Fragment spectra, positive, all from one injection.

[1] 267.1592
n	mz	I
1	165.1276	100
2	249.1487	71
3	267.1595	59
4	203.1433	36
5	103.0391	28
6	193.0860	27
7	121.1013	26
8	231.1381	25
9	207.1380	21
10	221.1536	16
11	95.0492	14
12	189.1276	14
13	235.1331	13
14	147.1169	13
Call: Ion formula C15H23O4+; adduct and structure open. Elutes at 8.4 min.
Fragment ions: 95.0492 = C6H7O+; 103.0391 = C4H7O3+; 121.1013 = C9H13+; 147.1169 = C11H15+; 165.1276 = C11H17O+; 189.1276 = C13H17O+ (C2H6O3 lost); 193.0860 = C11H13O3+ (C4H10O lost); 203.1433 = C14H19O+ (CH2O2 + H2O lost); 207.1380 = C13H19O2+ (C2H4O2 lost); 221.1536 = C14H21O2+ (CH2O2 lost); 231.1381 = C15H19O2+ (2 H2O lost); 235.1331 = C14H19O3+ (CH4O lost); 249.1487 = C15H21O3+ (H2O lost); 267.1595 = C15H23O4+ precursor

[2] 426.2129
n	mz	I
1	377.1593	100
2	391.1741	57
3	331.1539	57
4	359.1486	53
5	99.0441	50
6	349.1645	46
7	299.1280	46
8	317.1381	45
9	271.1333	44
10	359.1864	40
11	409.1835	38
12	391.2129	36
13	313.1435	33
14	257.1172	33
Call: Ion C21H32NO8+, likely [M+NH4]+ of C21H28O8; structure open. Elutes at 8.4 min.
Fragment ions: 99.0441 = C5H7O2+; 299.1280 = C18H19O4+; 313.1435 = C19H21O4+; 317.1381 = C18H21O5+; 331.1539 = C19H23O5+ (C2H9NO3 lost); 349.1645 = C19H25O6+ (C2H7NO2 lost); 359.1486 = C20H23O6+ (CH9NO2 lost); 377.1593 = C20H25O7+ (CH7NO lost)

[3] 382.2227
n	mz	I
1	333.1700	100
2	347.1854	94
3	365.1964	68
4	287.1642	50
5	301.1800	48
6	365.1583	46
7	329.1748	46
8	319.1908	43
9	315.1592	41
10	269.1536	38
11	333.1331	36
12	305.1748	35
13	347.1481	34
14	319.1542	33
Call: Ion C20H32NO6+, likely [M+NH4]+ of C20H28O6; structure open. Elutes at 8.1 min.
Fragment ions: 269.1536 = C18H21O2+; 287.1642 = C18H23O3+ (C2H9NO3 lost); 301.1800 = C19H25O3+ (CH7NO3 lost); 305.1748 = C18H25O4+ (C2H7NO2 lost); 315.1592 = C19H23O4+ (CH9NO2 lost); 319.1542 = C18H23O5+ (C2H9NO lost); 319.1908 = C19H27O4+ (CH5NO2 lost); 329.1748 = C20H25O4+ (2 H2O + NH3 lost); 333.1700 = C19H25O5+ (CH7NO lost); 347.1854 = C20H27O5+ (H2O + NH3 lost); 365.1964 = C20H29O6+ (NH3 lost)

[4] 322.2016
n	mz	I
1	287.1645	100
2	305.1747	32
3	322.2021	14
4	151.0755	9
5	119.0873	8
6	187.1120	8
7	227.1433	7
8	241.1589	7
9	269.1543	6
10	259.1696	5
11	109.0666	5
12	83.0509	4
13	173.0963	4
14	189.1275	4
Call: Ion C18H28NO4+, likely [M+NH4]+ of C18H24O4; structure open. Elutes at 8.4 min.
Structure candidates for C18H24O4 [M+NH4]+, most likely first: 0.14 CC1=CC(=O)C(C)(CCC(=O)O)C2C3CC4CC12CC4(C)O3; 0.13 CC(C=CC1(O)C(C)=C(C2CC2)C(=O)CC1(C)C)=CC(=O)O; 0.06 C=CCC1=C(C)C(O)(C=CC(C)=CC(=O)O)C(C)(C)CC1=O; 0.06 CC12CCC34CC3(CC(=O)O)C(=O)CCC4C1(C)CCC2=O; 0.61 none of these
Fragment ions: 151.0755 = C9H11O2+; 173.0963 = C12H13O+; 187.1120 = C13H15O+; 227.1433 = C16H19O+ (C2H9NO3 lost); 241.1589 = C17H21O+ (CH7NO3 lost); 259.1696 = C17H23O2+ (CH5NO2 lost); 269.1543 = C18H21O2+ (2 H2O + NH3 lost); 287.1645 = C18H23O3+ (H2O + NH3 lost); 305.1747 = C18H25O4+ (NH3 lost); 322.2021 = C18H28NO4+ precursor

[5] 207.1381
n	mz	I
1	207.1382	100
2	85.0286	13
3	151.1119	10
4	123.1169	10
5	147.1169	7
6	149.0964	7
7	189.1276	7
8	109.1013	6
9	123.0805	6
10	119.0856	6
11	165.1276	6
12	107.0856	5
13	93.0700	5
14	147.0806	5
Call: Ion formula C13H19O2+; adduct and structure open. Elutes at 8.3 min.
Fragment ions: 85.0286 = C4H5O2+; 93.0700 = C7H9+; 107.0856 = C8H11+; 109.1013 = C8H13+ (C5H6O2 lost); 119.0856 = C9H11+ (C4H8O2 lost); 123.0805 = C8H11O+ (C5H8O lost); 123.1169 = C9H15+ (C4H4O2 lost); 147.0806 = C10H11O+ (C3H8O lost); 147.1169 = C11H15+ (C2H4O2 lost); 149.0964 = C10H13O+ (C3H6O lost); 151.1119 = C10H15O+ (C3H4O lost); 165.1276 = C11H17O+ (C2H2O lost); 189.1276 = C13H17O+ (H2O lost); 207.1382 = C13H19O2+ precursor

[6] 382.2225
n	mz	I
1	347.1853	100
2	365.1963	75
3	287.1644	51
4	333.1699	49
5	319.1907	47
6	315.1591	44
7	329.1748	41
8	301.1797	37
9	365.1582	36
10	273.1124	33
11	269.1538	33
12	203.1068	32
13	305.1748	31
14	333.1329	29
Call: Ion C20H32NO6+, likely [M+NH4]+ of C20H28O6; structure open. Elutes at 8.3 min.
Fragment ions: 203.1068 = C13H15O2+; 269.1538 = C18H21O2+; 287.1644 = C18H23O3+ (C2H9NO3 lost); 301.1797 = C19H25O3+ (CH7NO3 lost); 305.1748 = C18H25O4+ (C2H7NO2 lost); 315.1591 = C19H23O4+ (CH9NO2 lost); 319.1907 = C19H27O4+ (CH5NO2 lost); 329.1748 = C20H25O4+ (2 H2O + NH3 lost); 333.1699 = C19H25O5+ (CH7NO lost); 347.1853 = C20H27O5+ (H2O + NH3 lost); 365.1963 = C20H29O6+ (NH3 lost)

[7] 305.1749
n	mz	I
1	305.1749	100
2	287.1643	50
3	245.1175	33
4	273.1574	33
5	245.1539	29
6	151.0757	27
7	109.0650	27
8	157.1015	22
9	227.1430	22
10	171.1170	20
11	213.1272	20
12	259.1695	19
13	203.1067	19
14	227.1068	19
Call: Ion formula C18H25O4+; adduct and structure open. Co-elutes with scan 4, which gives this ion as a fragment: possibly formed in the source. Elutes at 8.3 min.
Fragment ions: 109.0650 = C7H9O+; 151.0757 = C9H11O2+; 157.1015 = C12H13+; 171.1170 = C13H15+; 203.1067 = C13H15O2+; 213.1272 = C15H17O+ (C3H8O3 lost); 227.1068 = C15H15O2+ (C3H10O2 lost); 227.1430 = C16H19O+ (C2H6O3 lost); 245.1175 = C15H17O3+ (C3H8O lost); 245.1539 = C16H21O2+ (C2H4O2 lost); 259.1695 = C17H23O2+ (CH2O2 lost); 287.1643 = C18H23O3+ (H2O lost); 305.1749 = C18H25O4+ precursor

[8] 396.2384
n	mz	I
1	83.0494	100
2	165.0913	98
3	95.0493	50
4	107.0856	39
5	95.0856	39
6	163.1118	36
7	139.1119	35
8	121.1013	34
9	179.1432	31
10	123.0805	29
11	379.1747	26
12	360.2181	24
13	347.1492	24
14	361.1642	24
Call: Ion formula C21H34NO6+; adduct and structure open. Elutes at 8.1 min.
Fragment ions: 83.0494 = C5H7O+; 95.0493 = C6H7O+; 95.0856 = C7H11+; 107.0856 = C8H11+; 121.1013 = C9H13+; 123.0805 = C8H11O+; 139.1119 = C9H15O+; 163.1118 = C11H15O+; 165.0913 = C10H13O2+; 179.1432 = C12H19O+; 360.2181 = C21H30NO4+ (2 H2O lost)

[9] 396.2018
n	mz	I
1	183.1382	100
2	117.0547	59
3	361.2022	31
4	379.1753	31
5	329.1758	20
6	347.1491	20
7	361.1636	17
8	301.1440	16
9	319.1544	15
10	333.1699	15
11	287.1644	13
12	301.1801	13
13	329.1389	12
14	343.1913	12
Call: Ion C20H30NO7+, likely [M+NH4]+ of C20H26O7; structure open. Elutes at 8.3 min.
Fragment ions: 117.0547 = C5H9O3+; 183.1382 = C11H19O2+; 287.1644 = C18H23O3+; 301.1440 = C18H21O4+ (C2H9NO3 lost); 301.1801 = C19H25O3+ (CH5NO4 lost); 319.1544 = C18H23O5+ (C2H7NO2 lost); 329.1389 = C19H21O5+ (CH9NO2 lost); 333.1699 = C19H25O5+ (CH5NO2 lost); 347.1491 = C19H23O6+ (CH7NO lost); 379.1753 = C20H27O7+ (NH3 lost)

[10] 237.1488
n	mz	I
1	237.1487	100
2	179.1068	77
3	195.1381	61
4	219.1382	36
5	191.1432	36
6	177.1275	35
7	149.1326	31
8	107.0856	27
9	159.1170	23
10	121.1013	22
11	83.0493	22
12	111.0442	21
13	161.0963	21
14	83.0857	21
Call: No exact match. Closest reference: Dihydroartemisinin, CC1CCC2C(C)C(O)OC3OC4(C)CCC1C32OO4 ([M+H-2H2O]+ 249.1485), shifted by -12.0000 (-C). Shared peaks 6, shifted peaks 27. Ion formula C14H21O3+. The scaffold is a hypothesis. Elutes at 8.2 min.
Fragment ions: 83.0493 = C5H7O+; 83.0857 = C6H11+; 107.0856 = C8H11+; 121.1013 = C9H13+; 149.1326 = C11H17+ (C3H4O3 lost); 159.1170 = C12H15+ (C2H6O3 lost); 161.0963 = C11H13O+ (C3H8O2 lost); 177.1275 = C12H17O+ (C2H4O2 lost); 179.1068 = C11H15O2+ (C3H6O lost); 191.1432 = C13H19O+ (CH2O2 lost); 219.1382 = C14H19O2+ (H2O lost); 237.1487 = C14H21O3+ precursor

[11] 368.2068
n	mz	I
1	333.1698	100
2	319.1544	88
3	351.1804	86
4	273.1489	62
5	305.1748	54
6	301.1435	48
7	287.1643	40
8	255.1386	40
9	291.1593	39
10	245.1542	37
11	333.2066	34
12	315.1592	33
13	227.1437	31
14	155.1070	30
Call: Ion C19H30NO6+, likely [M+NH4]+ of C19H26O6; structure open. Elutes at 8.2 min.
Fragment ions: 155.1070 = C9H15O2+; 227.1437 = C16H19O+; 245.1542 = C16H21O2+; 255.1386 = C17H19O2+; 273.1489 = C17H21O3+ (C2H9NO3 lost); 287.1643 = C18H23O3+ (CH7NO3 lost); 291.1593 = C17H23O4+ (C2H7NO2 lost); 301.1435 = C18H21O4+ (CH9NO2 lost); 305.1748 = C18H25O4+ (CH5NO2 lost); 315.1592 = C19H23O4+ (2 H2O + NH3 lost); 319.1544 = C18H23O5+ (CH7NO lost); 333.1698 = C19H25O5+ (H2O + NH3 lost); 351.1804 = C19H27O6+ (NH3 lost)

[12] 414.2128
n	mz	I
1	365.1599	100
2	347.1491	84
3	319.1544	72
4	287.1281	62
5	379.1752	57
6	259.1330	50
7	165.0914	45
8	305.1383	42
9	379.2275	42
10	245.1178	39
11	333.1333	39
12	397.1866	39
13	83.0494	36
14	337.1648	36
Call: Ion C20H32NO8+, likely [M+NH4]+ of C20H28O8; structure open. Elutes at 8.1 min.
Fragment ions: 83.0494 = C5H7O+; 165.0914 = C10H13O2+; 287.1281 = C17H19O4+; 305.1383 = C17H21O5+; 319.1544 = C18H23O5+ (C2H9NO3 lost); 333.1333 = C18H21O6+ (C2H11NO2 lost); 337.1648 = C18H25O6+ (C2H7NO2 lost); 347.1491 = C19H23O6+ (CH9NO2 lost); 365.1599 = C19H25O7+ (CH7NO lost); 379.1752 = C20H27O7+ (H2O + NH3 lost); 397.1866 = C20H29O8+ (NH3 lost)

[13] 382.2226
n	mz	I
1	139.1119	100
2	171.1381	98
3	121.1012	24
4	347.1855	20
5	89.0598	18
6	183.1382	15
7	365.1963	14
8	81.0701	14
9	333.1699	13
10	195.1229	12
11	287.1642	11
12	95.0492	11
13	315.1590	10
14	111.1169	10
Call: Ion C20H32NO6+, likely [M+NH4]+ of C20H28O6; structure open. Elutes at 8.5 min.
Fragment ions: 81.0701 = C6H9+; 89.0598 = C4H9O2+; 95.0492 = C6H7O+; 111.1169 = C8H15+; 121.1012 = C9H13+; 139.1119 = C9H15O+; 171.1381 = C10H19O2+; 183.1382 = C11H19O2+; 195.1229 = C8H19O5+; 287.1642 = C18H23O3+ (C2H9NO3 lost); 315.1590 = C19H23O4+ (CH9NO2 lost); 333.1699 = C19H25O5+ (CH7NO lost); 347.1855 = C20H27O5+ (H2O + NH3 lost); 365.1963 = C20H29O6+ (NH3 lost)

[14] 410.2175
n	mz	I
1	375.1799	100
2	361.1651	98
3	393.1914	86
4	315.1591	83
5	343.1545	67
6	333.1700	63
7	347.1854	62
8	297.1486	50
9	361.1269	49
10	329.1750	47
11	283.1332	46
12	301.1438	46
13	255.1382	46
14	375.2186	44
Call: Ion C21H32NO7+, likely [M+NH4]+ of C21H28O7; structure open. Elutes at 8.4 min.
Fragment ions: 283.1332 = C18H19O3+; 297.1486 = C19H21O3+; 301.1438 = C18H21O4+; 315.1591 = C19H23O4+ (C2H9NO3 lost); 329.1750 = C20H25O4+ (CH7NO3 lost); 333.1700 = C19H25O5+ (C2H7NO2 lost); 343.1545 = C20H23O5+ (CH9NO2 lost); 347.1854 = C20H27O5+ (CH5NO2 lost); 361.1651 = C20H25O6+ (CH7NO lost); 375.1799 = C21H27O6+ (H2O + NH3 lost); 393.1914 = C21H29O7+ (NH3 lost)

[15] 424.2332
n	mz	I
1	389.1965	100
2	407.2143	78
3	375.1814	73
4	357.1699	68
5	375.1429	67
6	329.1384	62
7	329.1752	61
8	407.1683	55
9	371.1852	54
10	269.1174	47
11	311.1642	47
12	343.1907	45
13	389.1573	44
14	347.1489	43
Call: Ion C22H34NO7+, likely [M+NH4]+ of C22H30O7; structure open. Elutes at 8.1 min.
Fragment ions: 311.1642 = C20H23O3+; 329.1384 = C19H21O5+ (C3H13NO2 lost); 329.1752 = C20H25O4+ (C2H9NO3 lost); 343.1907 = C21H27O4+ (CH7NO3 lost); 347.1489 = C19H23O6+ (C3H11NO lost); 357.1699 = C21H25O5+ (CH9NO2 lost); 371.1852 = C22H27O5+ (2 H2O + NH3 lost); 375.1814 = C21H27O6+ (CH7NO lost); 389.1965 = C22H29O6+ (H2O + NH3 lost)

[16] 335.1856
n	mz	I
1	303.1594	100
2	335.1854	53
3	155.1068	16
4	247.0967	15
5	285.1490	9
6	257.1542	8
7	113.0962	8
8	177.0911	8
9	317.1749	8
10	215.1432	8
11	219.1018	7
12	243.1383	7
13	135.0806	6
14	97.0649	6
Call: Ion formula C19H27O5+; adduct and structure open. Elutes at 8.2 min.
Fragment ions: 97.0649 = C6H9O+; 113.0962 = C7H13O+; 135.0806 = C9H11O+; 155.1068 = C9H15O2+; 177.0911 = C11H13O2+; 215.1432 = C15H19O+; 219.1018 = C13H15O3+; 243.1383 = C16H19O2+ (C3H8O3 lost); 247.0967 = C14H15O4+ (C5H12O lost); 257.1542 = C17H21O2+ (C2H6O3 lost); 285.1490 = C18H21O3+ (CH6O2 lost); 303.1594 = C18H23O4+ (CH4O lost); 317.1749 = C19H25O4+ (H2O lost); 335.1854 = C19H27O5+ precursor

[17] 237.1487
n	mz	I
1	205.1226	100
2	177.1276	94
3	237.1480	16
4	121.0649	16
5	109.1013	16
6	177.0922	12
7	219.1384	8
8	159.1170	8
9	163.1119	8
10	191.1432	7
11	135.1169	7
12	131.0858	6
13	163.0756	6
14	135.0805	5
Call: Ion C14H21O3+, likely [M+H]+ of C14H20O3; structure open. Elutes at 8.1 min.
Fragment ions: 109.1013 = C8H13+; 121.0649 = C8H9O+; 131.0858 = C10H11+; 135.0805 = C9H11O+; 135.1169 = C10H15+; 159.1170 = C12H15+ (C2H6O3 lost); 163.0756 = C10H11O2+ (C4H10O lost); 163.1119 = C11H15O+ (C3H6O2 lost); 177.1276 = C12H17O+ (C2H4O2 lost); 191.1432 = C13H19O+ (CH2O2 lost); 205.1226 = C13H17O2+ (CH4O lost); 219.1384 = C14H19O2+ (H2O lost); 237.1480 = C14H21O3+ precursor

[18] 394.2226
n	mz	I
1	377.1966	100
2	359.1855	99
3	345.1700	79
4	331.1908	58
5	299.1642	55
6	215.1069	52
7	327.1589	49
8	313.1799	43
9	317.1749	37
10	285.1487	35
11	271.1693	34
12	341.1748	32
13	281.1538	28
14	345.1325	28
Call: Ion C21H32NO6+, likely [M+NH4]+ of C21H28O6; structure open. Elutes at 8.4 min.
Fragment ions: 215.1069 = C14H15O2+; 271.1693 = C18H23O2+; 281.1538 = C19H21O2+; 285.1487 = C18H21O3+; 299.1642 = C19H23O3+ (C2H9NO3 lost); 313.1799 = C20H25O3+ (CH7NO3 lost); 317.1749 = C19H25O4+ (C2H7NO2 lost); 327.1589 = C20H23O4+ (CH9NO2 lost); 331.1908 = C20H27O4+ (CH5NO2 lost); 341.1748 = C21H25O4+ (2 H2O + NH3 lost); 345.1700 = C20H25O5+ (CH7NO lost); 359.1855 = C21H27O5+ (H2O + NH3 lost); 377.1966 = C21H29O6+ (NH3 lost)

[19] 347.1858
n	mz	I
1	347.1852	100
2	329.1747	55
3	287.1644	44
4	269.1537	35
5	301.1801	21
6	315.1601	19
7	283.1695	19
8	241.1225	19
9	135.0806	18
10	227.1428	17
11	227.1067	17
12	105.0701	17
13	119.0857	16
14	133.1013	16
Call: Ion formula C20H27O5+; adduct and structure open. Elutes at 8.2 min.
Fragment ions: 105.0701 = C8H9+; 119.0857 = C9H11+; 133.1013 = C10H13+; 135.0806 = C9H11O+; 227.1067 = C15H15O2+; 227.1428 = C16H19O+; 241.1225 = C16H17O2+; 269.1537 = C18H21O2+ (C2H6O3 lost); 283.1695 = C19H23O2+ (CH2O2 + H2O lost); 287.1644 = C18H23O3+ (C2H4O2 lost); 301.1801 = C19H25O3+ (CH2O2 lost); 315.1601 = C19H23O4+ (CH4O lost); 329.1747 = C20H25O4+ (H2O lost); 347.1852 = C20H27O5+ precursor

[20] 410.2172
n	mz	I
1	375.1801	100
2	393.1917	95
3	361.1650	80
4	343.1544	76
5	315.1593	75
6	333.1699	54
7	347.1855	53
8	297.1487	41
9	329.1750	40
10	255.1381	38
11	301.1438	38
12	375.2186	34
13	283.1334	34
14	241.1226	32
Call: Ion C21H32NO7+, likely [M+NH4]+ of C21H28O7; structure open. Elutes at 8.2 min.
Fragment ions: 283.1334 = C18H19O3+; 297.1487 = C19H21O3+; 301.1438 = C18H21O4+; 315.1593 = C19H23O4+ (C2H9NO3 lost); 329.1750 = C20H25O4+ (CH7NO3 lost); 333.1699 = C19H25O5+ (C2H7NO2 lost); 343.1544 = C20H23O5+ (CH9NO2 lost); 347.1855 = C20H27O5+ (CH5NO2 lost); 361.1650 = C20H25O6+ (CH7NO lost); 375.1801 = C21H27O6+ (H2O + NH3 lost); 393.1917 = C21H29O7+ (NH3 lost)

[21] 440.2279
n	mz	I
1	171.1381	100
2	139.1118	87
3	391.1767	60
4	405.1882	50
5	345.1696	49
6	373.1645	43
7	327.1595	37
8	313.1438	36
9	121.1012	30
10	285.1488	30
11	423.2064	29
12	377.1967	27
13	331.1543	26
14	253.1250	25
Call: Ion C22H34NO8+, likely [M+NH4]+ of C22H30O8; structure open. Elutes at 8.4 min.
Fragment ions: 121.1012 = C9H13+; 139.1118 = C9H15O+; 171.1381 = C10H19O2+; 313.1438 = C19H21O4+; 327.1595 = C20H23O4+; 331.1543 = C19H23O5+; 345.1696 = C20H25O5+ (C2H9NO3 lost); 373.1645 = C21H25O6+ (CH9NO2 lost); 377.1967 = C21H29O6+ (CH5NO2 lost); 391.1767 = C21H27O7+ (CH7NO lost)

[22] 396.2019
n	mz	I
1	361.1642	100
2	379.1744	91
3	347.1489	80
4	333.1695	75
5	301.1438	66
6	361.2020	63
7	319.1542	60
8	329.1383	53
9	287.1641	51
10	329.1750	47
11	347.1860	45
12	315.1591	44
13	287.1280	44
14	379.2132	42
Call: Ion C20H30NO7+, likely [M+NH4]+ of C20H26O7; structure open. Elutes at 8.1 min.
Fragment ions: 287.1280 = C17H19O4+; 287.1641 = C18H23O3+; 301.1438 = C18H21O4+ (C2H9NO3 lost); 315.1591 = C19H23O4+ (CH7NO3 lost); 319.1542 = C18H23O5+ (C2H7NO2 lost); 329.1383 = C19H21O5+ (CH9NO2 lost); 333.1695 = C19H25O5+ (CH5NO2 lost); 347.1489 = C19H23O6+ (CH7NO lost); 361.1642 = C20H25O6+ (H2O + NH3 lost)

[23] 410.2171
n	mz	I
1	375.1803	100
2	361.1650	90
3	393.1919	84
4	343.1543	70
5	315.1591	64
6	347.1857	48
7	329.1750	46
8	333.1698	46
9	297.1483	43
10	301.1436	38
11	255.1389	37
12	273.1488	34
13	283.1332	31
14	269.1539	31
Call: Ion C21H32NO7+, likely [M+NH4]+ of C21H28O7; structure open. Elutes at 8.3 min.
Fragment ions: 269.1539 = C18H21O2+; 273.1488 = C17H21O3+; 283.1332 = C18H19O3+; 297.1483 = C19H21O3+; 301.1436 = C18H21O4+; 315.1591 = C19H23O4+ (C2H9NO3 lost); 329.1750 = C20H25O4+ (CH7NO3 lost); 333.1698 = C19H25O5+ (C2H7NO2 lost); 343.1543 = C20H23O5+ (CH9NO2 lost); 347.1857 = C20H27O5+ (CH5NO2 lost); 361.1650 = C20H25O6+ (CH7NO lost); 375.1803 = C21H27O6+ (H2O + NH3 lost); 393.1919 = C21H29O7+ (NH3 lost)

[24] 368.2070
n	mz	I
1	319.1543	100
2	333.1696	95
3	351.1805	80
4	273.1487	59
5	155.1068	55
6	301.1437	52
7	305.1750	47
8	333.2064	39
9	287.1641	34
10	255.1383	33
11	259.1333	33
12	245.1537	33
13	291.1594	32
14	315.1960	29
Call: Ion C19H30NO6+, likely [M+NH4]+ of C19H26O6; structure open. Elutes at 8.3 min.
Fragment ions: 155.1068 = C9H15O2+; 245.1537 = C16H21O2+; 255.1383 = C17H19O2+; 259.1333 = C16H19O3+; 273.1487 = C17H21O3+ (C2H9NO3 lost); 287.1641 = C18H23O3+ (CH7NO3 lost); 291.1594 = C17H23O4+ (C2H7NO2 lost); 301.1437 = C18H21O4+ (CH9NO2 lost); 305.1750 = C18H25O4+ (CH5NO2 lost); 319.1543 = C18H23O5+ (CH7NO lost); 333.1696 = C19H25O5+ (H2O + NH3 lost); 351.1805 = C19H27O6+ (NH3 lost)

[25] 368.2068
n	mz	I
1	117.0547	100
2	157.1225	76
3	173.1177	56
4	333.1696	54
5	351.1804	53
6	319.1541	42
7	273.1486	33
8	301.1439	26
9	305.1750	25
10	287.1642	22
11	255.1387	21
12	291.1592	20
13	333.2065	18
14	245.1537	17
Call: Ion C19H30NO6+, likely [M+NH4]+ of C19H26O6; structure open. Elutes at 8.1 min.
Fragment ions: 117.0547 = C5H9O3+; 157.1225 = C9H17O2+; 173.1177 = C9H17O3+; 245.1537 = C16H21O2+; 255.1387 = C17H19O2+; 273.1486 = C17H21O3+ (C2H9NO3 lost); 287.1642 = C18H23O3+ (CH7NO3 lost); 291.1592 = C17H23O4+ (C2H7NO2 lost); 301.1439 = C18H21O4+ (CH9NO2 lost); 305.1750 = C18H25O4+ (CH5NO2 lost); 319.1541 = C18H23O5+ (CH7NO lost); 333.1696 = C19H25O5+ (H2O + NH3 lost); 351.1804 = C19H27O6+ (NH3 lost)

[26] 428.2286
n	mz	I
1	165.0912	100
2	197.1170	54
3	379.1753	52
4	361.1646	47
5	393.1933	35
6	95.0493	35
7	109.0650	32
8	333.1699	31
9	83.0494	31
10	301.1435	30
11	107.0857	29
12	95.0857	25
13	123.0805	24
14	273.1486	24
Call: Ion C21H34NO8+, likely [M+NH4]+ of C21H30O8; structure open. Elutes at 8.4 min.
Fragment ions: 83.0494 = C5H7O+; 95.0493 = C6H7O+; 95.0857 = C7H11+; 107.0857 = C8H11+; 109.0650 = C7H9O+; 123.0805 = C8H11O+; 165.0912 = C10H13O2+; 197.1170 = C11H17O3+; 301.1435 = C18H21O4+; 333.1699 = C19H25O5+ (C2H9NO3 lost); 361.1646 = C20H25O6+ (CH9NO2 lost); 379.1753 = C20H27O7+ (CH7NO lost)

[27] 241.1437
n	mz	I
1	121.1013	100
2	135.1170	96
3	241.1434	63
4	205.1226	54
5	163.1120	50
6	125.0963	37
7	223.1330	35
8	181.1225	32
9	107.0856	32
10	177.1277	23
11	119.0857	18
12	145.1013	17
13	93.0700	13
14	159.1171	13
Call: Level 3: related to the [M+H]+ ion of 3-Butylidene-6,7-dihydroxy-4,5,6,7-tetrahydro-2-benzofuran-1(3H)-one, CCC=Cc1oc(O)c2c1CCC(O)C2O, with +CH4 (+16.0313 Da). (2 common, 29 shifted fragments) Formula C13H20O4, [M+H]+. The formula is firmer than the structure. Elutes at 8.3 min.
Fragment ions: 93.0700 = C7H9+; 107.0856 = C8H11+; 119.0857 = C9H11+; 121.1013 = C9H13+; 125.0963 = C8H13O+; 135.1170 = C10H15+; 145.1013 = C11H13+ (C2H8O4 lost); 159.1171 = C12H15+ (CH6O4 lost); 163.1120 = C11H15O+ (C2H6O3 lost); 177.1277 = C12H17O+ (CH2O2 + H2O lost); 181.1225 = C11H17O2+ (C2H4O2 lost); 205.1226 = C13H17O2+ (2 H2O lost); 223.1330 = C13H19O3+ (H2O lost); 241.1434 = C13H21O4+ precursor

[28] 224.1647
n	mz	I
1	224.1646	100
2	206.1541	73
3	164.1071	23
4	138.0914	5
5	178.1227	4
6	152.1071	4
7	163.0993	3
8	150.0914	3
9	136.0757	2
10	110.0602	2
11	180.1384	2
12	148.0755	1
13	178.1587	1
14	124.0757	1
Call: Ion C13H22NO2+, likely [M+H]+ of C13H21NO2; structure open. Elutes at 8.1 min.
Fragment ions: 138.0914 = C8H12NO+ (C5H10O lost); 152.1071 = C9H14NO+ (C4H8O lost); 164.1071 = C10H14NO+ (C3H8O lost); 178.1227 = C11H16NO+ (C2H6O lost); 206.1541 = C13H20NO+ (H2O lost); 224.1646 = C13H22NO2+ precursor

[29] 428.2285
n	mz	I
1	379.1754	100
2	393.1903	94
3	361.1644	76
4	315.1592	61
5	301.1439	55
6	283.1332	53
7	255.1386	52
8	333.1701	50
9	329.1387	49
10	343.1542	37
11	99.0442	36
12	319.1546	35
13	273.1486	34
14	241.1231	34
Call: Ion C21H34NO8+, likely [M+NH4]+ of C21H30O8; structure open. Elutes at 8.3 min.
Fragment ions: 99.0442 = C5H7O2+; 283.1332 = C18H19O3+; 301.1439 = C18H21O4+; 315.1592 = C19H23O4+; 319.1546 = C18H23O5+; 329.1387 = C19H21O5+ (C2H13NO3 lost); 333.1701 = C19H25O5+ (C2H9NO3 lost); 343.1542 = C20H23O5+ (CH11NO3 lost); 361.1644 = C20H25O6+ (CH9NO2 lost); 379.1754 = C20H27O7+ (CH7NO lost); 393.1903 = C21H29O7+ (H2O + NH3 lost)

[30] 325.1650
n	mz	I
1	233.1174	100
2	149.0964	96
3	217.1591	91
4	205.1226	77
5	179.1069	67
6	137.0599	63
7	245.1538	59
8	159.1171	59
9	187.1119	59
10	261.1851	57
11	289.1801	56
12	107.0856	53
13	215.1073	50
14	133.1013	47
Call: Tentative composition C17H25O6+. Elutes at 8.1 min.
Fragment ions: 107.0856 = C8H11+; 133.1013 = C10H13+; 137.0599 = C8H9O2+; 149.0964 = C10H13O+; 159.1171 = C12H15+; 179.1069 = C11H15O2+; 187.1119 = C13H15O+; 205.1226 = C13H17O2+; 215.1073 = C14H15O2+; 217.1591 = C15H21O+; 233.1174 = C14H17O3+ (C3H8O3 lost); 245.1538 = C16H21O2+ (CH4O4 lost)

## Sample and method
Source given for the study: Ocean Environmental Samples
Instrument: Q Exactive
Method: Q Exactive
Data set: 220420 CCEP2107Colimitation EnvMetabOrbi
Keywords: Ocean
Repository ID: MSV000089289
